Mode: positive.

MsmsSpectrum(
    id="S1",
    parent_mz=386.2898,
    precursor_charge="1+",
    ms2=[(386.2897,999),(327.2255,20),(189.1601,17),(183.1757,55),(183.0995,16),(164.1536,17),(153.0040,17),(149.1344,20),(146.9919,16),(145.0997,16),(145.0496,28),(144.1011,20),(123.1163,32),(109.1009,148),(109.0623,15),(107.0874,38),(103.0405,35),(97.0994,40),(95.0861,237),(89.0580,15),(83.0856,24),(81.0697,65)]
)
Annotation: Ion formula C21H40NO5+; adduct and structure open. It comes off at 3.7 min.
Annotated peaks: 81.0697 C6H9+ | 83.0856 C6H11+ | 95.0861 C7H11+ | 109.1009 C8H13+ | 123.1163 C9H15+ | 144.1011 C7H14NO2+ | 145.0496 C6H9O4+ | 386.2897 C21H40NO5+ precursor
Ranked candidates for C21H36O5 [M+NH4]+: Carboprost, CCCCCC(C)(O)C=CC1C(O)CC(O)C1CC=CCCCC(=O)O: 0.10 | CC(C)=CCC(C)(O)C(C)CCCC1(C)OCC2(CC(=O)O)CCC1O2: 0.04 | other: 0.86

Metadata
Organism: Homo sapiens
Instrument: maXis
Preparation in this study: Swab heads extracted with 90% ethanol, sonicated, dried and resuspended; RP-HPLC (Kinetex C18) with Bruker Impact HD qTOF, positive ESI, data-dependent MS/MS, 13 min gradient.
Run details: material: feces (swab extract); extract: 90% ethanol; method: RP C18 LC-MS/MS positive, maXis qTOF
Data set: AMG 500 antibiotics 09222016
